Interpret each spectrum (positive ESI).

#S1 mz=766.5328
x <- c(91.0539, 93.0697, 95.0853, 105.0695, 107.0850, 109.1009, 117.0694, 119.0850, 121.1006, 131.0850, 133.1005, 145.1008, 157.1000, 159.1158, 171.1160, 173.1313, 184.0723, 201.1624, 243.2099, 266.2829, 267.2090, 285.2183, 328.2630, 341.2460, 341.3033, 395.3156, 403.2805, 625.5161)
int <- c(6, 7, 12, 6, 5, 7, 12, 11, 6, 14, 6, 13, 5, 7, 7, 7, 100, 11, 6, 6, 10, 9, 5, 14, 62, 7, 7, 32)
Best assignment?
The ion is C43H77NO8P+. Likely class: Glycerophospholipids. Confidence 1.00. It comes off at 2425 s.
Assigned peaks: 91.0539 = C7H7+; 93.0697 = C7H9+; 95.0853 = C7H11+; 105.0695 = C8H9+; 107.0850 = C8H11+; 109.1009 = C8H13+; 117.0694 = C9H9+; 119.0850 = C9H11+; 121.1006 = C9H13+; 131.0850 = C10H11+; 133.1005 = C10H13+; 145.1008 = C11H13+; 157.1000 = C12H13+; 159.1158 = C12H15+; 171.1160 = C13H15+; 173.1313 = C13H17+; 184.0723 = C5H15NO4P+; 201.1624 = C15H21+; 243.2099 = C18H27+; 266.2829 = C18H36N+; 267.2090 = C20H27+; 328.2630 = C22H34NO+; 341.2460 = C23H33O2+; 341.3033 = C21H41O3+; 395.3156 = C24H43O4+; 625.5161 = C41H69O4+

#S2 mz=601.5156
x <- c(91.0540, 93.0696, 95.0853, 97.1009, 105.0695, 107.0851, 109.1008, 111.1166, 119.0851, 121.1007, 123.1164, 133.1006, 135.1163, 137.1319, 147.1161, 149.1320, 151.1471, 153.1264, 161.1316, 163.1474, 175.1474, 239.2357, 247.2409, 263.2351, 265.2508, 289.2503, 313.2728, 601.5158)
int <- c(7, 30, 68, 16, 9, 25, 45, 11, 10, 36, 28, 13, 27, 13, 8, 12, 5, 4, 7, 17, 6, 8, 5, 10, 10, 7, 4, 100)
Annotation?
Ion C39H69O4+, likely [M+H-H2O]+ of C39H70O5; structure open. Likely class: Glycerolipids. Confidence 0.96. It comes off at 2451 s.
Assigned peaks: 91.0540 = C7H7+; 93.0696 = C7H9+; 95.0853 = C7H11+; 97.1009 = C7H13+; 105.0695 = C8H9+; 107.0851 = C8H11+; 109.1008 = C8H13+; 111.1166 = C8H15+; 119.0851 = C9H11+; 121.1007 = C9H13+; 123.1164 = C9H15+; 133.1006 = C10H13+; 135.1163 = C10H15+; 137.1319 = C10H17+; 147.1161 = C11H15+; 149.1320 = C11H17+; 151.1471 = C11H19+; 153.1264 = C10H17O+; 161.1316 = C12H17+; 163.1474 = C12H19+; 175.1474 = C13H19+; 239.2357 = C16H31O+; 247.2409 = C18H31+; 263.2351 = C18H31O+; 265.2508 = C18H33O+; 289.2503 = C20H33O+; 313.2728 = C19H37O3+; 601.5158 = precursor

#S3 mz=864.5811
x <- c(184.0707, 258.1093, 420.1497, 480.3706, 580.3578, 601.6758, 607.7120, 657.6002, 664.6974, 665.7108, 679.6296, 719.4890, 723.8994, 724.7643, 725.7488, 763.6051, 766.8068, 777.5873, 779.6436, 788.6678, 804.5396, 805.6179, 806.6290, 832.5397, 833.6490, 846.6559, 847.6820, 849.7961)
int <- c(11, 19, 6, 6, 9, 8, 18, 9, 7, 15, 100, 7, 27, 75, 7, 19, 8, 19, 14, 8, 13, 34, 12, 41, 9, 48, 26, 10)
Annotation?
Not annotated. It comes off at 2458 s.

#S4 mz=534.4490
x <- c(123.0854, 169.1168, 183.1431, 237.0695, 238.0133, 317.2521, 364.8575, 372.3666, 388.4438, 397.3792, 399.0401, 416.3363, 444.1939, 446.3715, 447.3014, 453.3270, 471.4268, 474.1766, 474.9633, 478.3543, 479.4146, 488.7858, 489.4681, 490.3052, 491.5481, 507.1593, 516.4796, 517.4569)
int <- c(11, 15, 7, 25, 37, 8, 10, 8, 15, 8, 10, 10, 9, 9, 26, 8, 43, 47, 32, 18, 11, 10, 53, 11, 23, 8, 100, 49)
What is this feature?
No annotation. It comes off at 2469 s.

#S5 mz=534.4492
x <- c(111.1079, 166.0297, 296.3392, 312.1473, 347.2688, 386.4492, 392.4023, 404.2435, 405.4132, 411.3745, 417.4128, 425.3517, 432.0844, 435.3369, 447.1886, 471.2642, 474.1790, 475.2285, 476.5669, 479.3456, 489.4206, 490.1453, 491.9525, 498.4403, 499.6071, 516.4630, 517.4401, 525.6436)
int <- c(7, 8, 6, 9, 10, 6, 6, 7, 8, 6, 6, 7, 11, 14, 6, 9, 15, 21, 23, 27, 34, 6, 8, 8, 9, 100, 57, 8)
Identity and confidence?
Not annotated. It comes off at 2524 s.

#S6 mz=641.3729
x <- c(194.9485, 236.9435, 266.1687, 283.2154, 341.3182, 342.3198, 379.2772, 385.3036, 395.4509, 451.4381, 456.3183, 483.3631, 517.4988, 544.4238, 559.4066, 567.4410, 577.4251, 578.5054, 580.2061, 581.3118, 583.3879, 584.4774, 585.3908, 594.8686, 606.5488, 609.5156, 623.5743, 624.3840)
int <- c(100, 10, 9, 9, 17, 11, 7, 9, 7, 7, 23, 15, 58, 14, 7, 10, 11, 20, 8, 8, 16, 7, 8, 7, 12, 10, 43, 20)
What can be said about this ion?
No confident match or formula. It comes off at 2526 s.

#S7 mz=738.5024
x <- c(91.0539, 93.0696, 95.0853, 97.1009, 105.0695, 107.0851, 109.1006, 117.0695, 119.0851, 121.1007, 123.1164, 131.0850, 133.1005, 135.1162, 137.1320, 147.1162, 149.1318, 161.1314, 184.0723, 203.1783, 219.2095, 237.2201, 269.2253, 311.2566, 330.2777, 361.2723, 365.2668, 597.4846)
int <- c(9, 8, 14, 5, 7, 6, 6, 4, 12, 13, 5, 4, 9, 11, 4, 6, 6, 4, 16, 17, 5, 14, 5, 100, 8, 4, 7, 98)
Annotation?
The ion is C41H73NO8P+. Likely class: Glycerophospholipids. Confidence 1.00. It comes off at 2695 s.
Assigned peaks: 91.0539 = C7H7+; 93.0696 = C7H9+; 95.0853 = C7H11+; 97.1009 = C7H13+; 105.0695 = C8H9+; 107.0851 = C8H11+; 109.1006 = C8H13+; 117.0695 = C9H9+; 119.0851 = C9H11+; 121.1007 = C9H13+; 123.1164 = C9H15+; 131.0850 = C10H11+; 133.1005 = C10H13+; 135.1162 = C10H15+; 137.1320 = C10H17+; 147.1162 = C11H15+; 149.1318 = C11H17+; 184.0723 = C5H15NO4P+; 203.1783 = C15H23+; 219.2095 = C16H27+; 237.2201 = C16H29O+; 269.2253 = C20H29+; 311.2566 = C19H35O3+; 330.2777 = C22H36NO+; 365.2668 = C22H37O4+; 597.4846 = C39H65O4+

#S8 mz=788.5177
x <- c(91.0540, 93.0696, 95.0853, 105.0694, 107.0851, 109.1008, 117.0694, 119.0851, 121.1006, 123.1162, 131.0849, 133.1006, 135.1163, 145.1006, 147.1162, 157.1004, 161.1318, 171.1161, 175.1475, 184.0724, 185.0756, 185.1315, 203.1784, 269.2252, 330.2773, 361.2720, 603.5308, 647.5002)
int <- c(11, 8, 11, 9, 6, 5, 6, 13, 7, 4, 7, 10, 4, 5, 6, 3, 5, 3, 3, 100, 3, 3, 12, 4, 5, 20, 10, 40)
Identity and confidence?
The ion is C45H75NO8P+. Confidence 1.00. It comes off at 2743 s.
Assigned peaks: 91.0540 = C7H7+; 93.0696 = C7H9+; 95.0853 = C7H11+; 105.0694 = C8H9+; 107.0851 = C8H11+; 109.1008 = C8H13+; 117.0694 = C9H9+; 119.0851 = C9H11+; 121.1006 = C9H13+; 131.0849 = C10H11+; 133.1006 = C10H13+; 145.1006 = C11H13+; 147.1162 = C11H15+; 161.1318 = C12H17+; 184.0724 = C5H15NO4P+; 203.1784 = C15H23+; 330.2773 = C22H36NO+; 361.2720 = C23H37O3+; 603.5308 = C39H71O4+; 647.5002 = C43H67O4+

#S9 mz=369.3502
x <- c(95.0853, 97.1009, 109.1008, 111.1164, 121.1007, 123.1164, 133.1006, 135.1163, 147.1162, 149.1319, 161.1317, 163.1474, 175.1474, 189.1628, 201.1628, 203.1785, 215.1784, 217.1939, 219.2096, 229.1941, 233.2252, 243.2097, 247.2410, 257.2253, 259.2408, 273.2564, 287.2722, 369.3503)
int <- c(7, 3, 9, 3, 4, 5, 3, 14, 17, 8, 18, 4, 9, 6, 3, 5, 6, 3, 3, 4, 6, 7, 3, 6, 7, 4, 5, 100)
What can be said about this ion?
The ion is C27H45+. Likely class: Steroids and steroid derivatives. Confidence 1.00. It comes off at 2808 s.
Assigned peaks: 95.0853 = C7H11+; 97.1009 = C7H13+; 109.1008 = C8H13+; 111.1164 = C8H15+; 121.1007 = C9H13+; 123.1164 = C9H15+; 133.1006 = C10H13+; 135.1163 = C10H15+; 147.1162 = C11H15+; 149.1319 = C11H17+; 161.1317 = C12H17+; 163.1474 = C12H19+; 175.1474 = C13H19+; 189.1628 = C14H21+; 201.1628 = C15H21+; 203.1785 = C15H23+; 215.1784 = C16H23+; 217.1939 = C16H25+; 219.2096 = C16H27+; 229.1941 = C17H25+; 233.2252 = C17H29+; 243.2097 = C18H27+; 247.2410 = C18H31+; 257.2253 = C19H29+; 259.2408 = C19H31+; 273.2564 = C20H33+; 287.2722 = C21H35+; 369.3503 = precursor

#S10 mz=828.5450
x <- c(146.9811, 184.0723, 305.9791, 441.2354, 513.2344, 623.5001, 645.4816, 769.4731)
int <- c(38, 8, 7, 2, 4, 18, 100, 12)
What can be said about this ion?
Ion C46H80NNaO8P+, likely [M+Na]+ of C46H80NO8P; structure open. Likely class: Glycerophospholipids. Confidence 0.98. It comes off at 2901 s.
Assigned peaks: 146.9811 = C2H5NaO4P+; 769.4731 = C43H71NaO8P+

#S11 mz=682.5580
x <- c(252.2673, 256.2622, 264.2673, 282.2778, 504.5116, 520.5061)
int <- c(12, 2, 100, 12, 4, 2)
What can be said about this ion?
Ion C40H76NO7+, likely [M+H-H2O]+ of C40H77NO8; structure open. Likely class: Sphingolipids. Confidence 0.99. It comes off at 2910 s.
Assigned peaks: 252.2673 = C17H34N+; 264.2673 = C18H34N+; 282.2778 = C18H36NO+

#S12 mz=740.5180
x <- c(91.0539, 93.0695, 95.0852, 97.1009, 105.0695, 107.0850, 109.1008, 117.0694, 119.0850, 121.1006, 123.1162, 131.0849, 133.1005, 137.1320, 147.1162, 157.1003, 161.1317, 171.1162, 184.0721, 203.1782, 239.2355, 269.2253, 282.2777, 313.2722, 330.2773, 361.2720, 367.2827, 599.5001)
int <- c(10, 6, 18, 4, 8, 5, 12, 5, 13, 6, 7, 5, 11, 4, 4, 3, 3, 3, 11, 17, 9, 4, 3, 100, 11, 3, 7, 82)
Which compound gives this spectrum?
The ion is C41H75NO8P+. Likely class: Glycerophospholipids. Confidence 1.00. It comes off at 2988 s.
Assigned peaks: 91.0539 = C7H7+; 93.0695 = C7H9+; 95.0852 = C7H11+; 97.1009 = C7H13+; 105.0695 = C8H9+; 107.0850 = C8H11+; 109.1008 = C8H13+; 117.0694 = C9H9+; 119.0850 = C9H11+; 121.1006 = C9H13+; 123.1162 = C9H15+; 131.0849 = C10H11+; 133.1005 = C10H13+; 147.1162 = C11H15+; 184.0721 = C5H15NO4P+; 203.1782 = C15H23+; 239.2355 = C16H31O+; 269.2253 = C20H29+; 313.2722 = C19H37O3+; 330.2773 = C22H36NO+; 367.2827 = C22H39O4+; 599.5001 = C39H67O4+

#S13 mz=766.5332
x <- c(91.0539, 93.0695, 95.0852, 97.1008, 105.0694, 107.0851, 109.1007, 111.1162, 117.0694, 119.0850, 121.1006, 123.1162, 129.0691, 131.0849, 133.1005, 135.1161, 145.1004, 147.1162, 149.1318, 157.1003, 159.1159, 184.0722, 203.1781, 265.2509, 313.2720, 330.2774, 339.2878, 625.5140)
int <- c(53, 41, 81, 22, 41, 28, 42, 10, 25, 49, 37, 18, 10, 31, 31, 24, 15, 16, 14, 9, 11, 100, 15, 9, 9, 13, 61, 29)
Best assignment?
The ion is C43H77NO8P+. Likely class: Glycerophospholipids. Confidence 0.99. It comes off at 3025 s.
Assigned peaks: 91.0539 = C7H7+; 93.0695 = C7H9+; 95.0852 = C7H11+; 97.1008 = C7H13+; 105.0694 = C8H9+; 107.0851 = C8H11+; 109.1007 = C8H13+; 111.1162 = C8H15+; 117.0694 = C9H9+; 119.0850 = C9H11+; 121.1006 = C9H13+; 123.1162 = C9H15+; 129.0691 = C10H9+; 131.0849 = C10H11+; 133.1005 = C10H13+; 135.1161 = C10H15+; 145.1004 = C11H13+; 147.1162 = C11H15+; 149.1318 = C11H17+; 157.1003 = C12H13+; 159.1159 = C12H15+; 184.0722 = C5H15NO4P+; 203.1781 = C15H23+; 265.2509 = C18H33O+; 313.2720 = C19H37O3+; 330.2774 = C22H36NO+; 339.2878 = C21H39O3+

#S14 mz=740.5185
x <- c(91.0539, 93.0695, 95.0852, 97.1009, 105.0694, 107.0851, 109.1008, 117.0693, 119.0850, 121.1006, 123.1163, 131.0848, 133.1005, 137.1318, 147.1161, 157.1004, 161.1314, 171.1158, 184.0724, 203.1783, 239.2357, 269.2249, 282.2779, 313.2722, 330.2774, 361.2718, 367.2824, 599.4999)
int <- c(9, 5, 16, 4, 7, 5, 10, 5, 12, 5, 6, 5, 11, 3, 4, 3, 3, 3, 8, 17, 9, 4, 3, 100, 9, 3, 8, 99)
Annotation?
The ion is C41H75NO8P+. Confidence 1.00. It comes off at 3051 s.
Assigned peaks: 91.0539 = C7H7+; 93.0695 = C7H9+; 95.0852 = C7H11+; 105.0694 = C8H9+; 107.0851 = C8H11+; 109.1008 = C8H13+; 117.0693 = C9H9+; 119.0850 = C9H11+; 121.1006 = C9H13+; 123.1163 = C9H15+; 131.0848 = C10H11+; 133.1005 = C10H13+; 147.1161 = C11H15+; 184.0724 = C5H15NO4P+; 203.1783 = C15H23+; 239.2357 = C16H31O+; 269.2249 = C20H29+; 313.2722 = C19H37O3+; 330.2774 = C22H36NO+; 367.2824 = C22H39O4+; 599.4999 = C39H67O4+

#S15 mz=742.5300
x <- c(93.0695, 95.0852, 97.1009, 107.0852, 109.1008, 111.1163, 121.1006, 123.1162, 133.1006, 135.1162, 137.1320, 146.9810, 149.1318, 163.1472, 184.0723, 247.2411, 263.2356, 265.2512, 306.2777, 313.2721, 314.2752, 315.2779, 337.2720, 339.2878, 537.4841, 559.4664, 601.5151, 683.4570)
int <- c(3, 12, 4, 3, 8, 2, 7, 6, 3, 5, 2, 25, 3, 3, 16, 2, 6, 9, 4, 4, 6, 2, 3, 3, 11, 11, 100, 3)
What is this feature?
The ion is C41H77NO8P+. Likely class: Glycerophospholipids. Confidence 1.00. It comes off at 3060 s.
Assigned peaks: 95.0852 = C7H11+; 109.1008 = C8H13+; 121.1006 = C9H13+; 123.1162 = C9H15+; 135.1162 = C10H15+; 184.0723 = C5H15NO4P+; 263.2356 = C18H31O+; 265.2512 = C18H33O+; 306.2777 = C20H36NO+; 537.4841 = C34H65O4+; 601.5151 = C39H69O4+

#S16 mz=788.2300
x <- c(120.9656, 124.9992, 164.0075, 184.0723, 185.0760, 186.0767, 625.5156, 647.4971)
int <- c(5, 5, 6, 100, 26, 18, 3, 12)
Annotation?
Unknown. It comes off at 3069 s.

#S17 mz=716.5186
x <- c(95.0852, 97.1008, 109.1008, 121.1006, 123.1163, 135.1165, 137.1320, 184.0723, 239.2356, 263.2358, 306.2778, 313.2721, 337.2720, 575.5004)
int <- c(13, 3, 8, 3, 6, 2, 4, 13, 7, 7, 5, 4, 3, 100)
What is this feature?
The ion is C39H75NO8P+. Likely class: Glycerophospholipids. Confidence 1.00. It comes off at 3078 s.
Assigned peaks: 95.0852 = C7H11+; 109.1008 = C8H13+; 123.1163 = C9H15+; 184.0723 = C5H15NO4P+; 239.2356 = C16H31O+; 263.2358 = C18H31O+; 306.2778 = C20H36NO+; 575.5004 = C37H67O4+

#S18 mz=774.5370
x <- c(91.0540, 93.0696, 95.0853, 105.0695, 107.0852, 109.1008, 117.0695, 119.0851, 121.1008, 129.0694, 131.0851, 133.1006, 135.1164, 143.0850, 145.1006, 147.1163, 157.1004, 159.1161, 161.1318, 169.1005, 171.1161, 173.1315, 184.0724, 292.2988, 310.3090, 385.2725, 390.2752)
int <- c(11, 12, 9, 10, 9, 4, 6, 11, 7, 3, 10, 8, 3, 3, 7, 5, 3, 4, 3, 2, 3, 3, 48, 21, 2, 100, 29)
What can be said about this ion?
The ion is C45H77NO7P+. Confidence 1.00. It comes off at 3100 s.
Assigned peaks: 91.0540 = C7H7+; 93.0696 = C7H9+; 95.0853 = C7H11+; 105.0695 = C8H9+; 107.0852 = C8H11+; 109.1008 = C8H13+; 117.0695 = C9H9+; 119.0851 = C9H11+; 121.1008 = C9H13+; 131.0851 = C10H11+; 133.1006 = C10H13+; 145.1006 = C11H13+; 147.1163 = C11H15+; 159.1161 = C12H15+; 184.0724 = C5H15NO4P+; 292.2988 = C20H38N+; 385.2725 = C25H37O3+; 390.2752 = C20H41NO4P+

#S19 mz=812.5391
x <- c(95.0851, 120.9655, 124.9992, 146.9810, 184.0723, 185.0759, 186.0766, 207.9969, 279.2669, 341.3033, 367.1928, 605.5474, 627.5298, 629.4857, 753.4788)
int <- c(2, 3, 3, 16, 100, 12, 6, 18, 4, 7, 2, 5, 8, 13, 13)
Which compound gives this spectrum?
Lipid PS 38:4 (C44H78NO10P, [M+H]+); chains and positions are not fixed. Confidence 0.94. It comes off at 3104 s.
Assigned peaks: 184.0723 = C5H15NO4P+; 279.2669 = C19H35O+; 341.3033 = C21H41O3+; 605.5474 = C39H73O4+; 627.5298 = C41H71O4+; 629.4857 = C36H70O6P+

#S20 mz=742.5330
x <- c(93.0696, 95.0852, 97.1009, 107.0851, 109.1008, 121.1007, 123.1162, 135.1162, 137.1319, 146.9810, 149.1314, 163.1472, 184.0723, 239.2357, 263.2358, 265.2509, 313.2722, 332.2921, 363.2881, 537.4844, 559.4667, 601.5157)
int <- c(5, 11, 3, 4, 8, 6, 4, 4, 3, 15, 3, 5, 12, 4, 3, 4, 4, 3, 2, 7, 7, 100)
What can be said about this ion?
The ion is C41H77NO8P+. Confidence 1.00. It comes off at 3125 s.
Assigned peaks: 93.0696 = C7H9+; 95.0852 = C7H11+; 109.1008 = C8H13+; 121.1007 = C9H13+; 123.1162 = C9H15+; 135.1162 = C10H15+; 163.1472 = C12H19+; 184.0723 = C5H15NO4P+; 239.2357 = C16H31O+; 537.4844 = C34H65O4+; 601.5157 = C39H69O4+

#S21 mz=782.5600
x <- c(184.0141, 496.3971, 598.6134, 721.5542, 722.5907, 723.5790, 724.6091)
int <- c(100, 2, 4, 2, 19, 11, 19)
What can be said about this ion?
The ion is C44H81NO8P+. Confidence 0.92. It comes off at 3136 s.

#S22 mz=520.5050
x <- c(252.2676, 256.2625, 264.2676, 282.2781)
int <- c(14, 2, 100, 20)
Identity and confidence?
Lipid: Cer 18:1;O2/16:0 (C34H67NO3, [M+H-H2O]+). It comes off at 3169 s.
Assigned peaks: 252.2676 = C17H34N+; 264.2676 = C18H34N+; 282.2781 = C18H36NO+

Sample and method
Organism: Mus musculus
Mass spectrometer: LTQ Orbitrap Velos
Time: 1 days
Method: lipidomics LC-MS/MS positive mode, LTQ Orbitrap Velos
Material: lung
Study: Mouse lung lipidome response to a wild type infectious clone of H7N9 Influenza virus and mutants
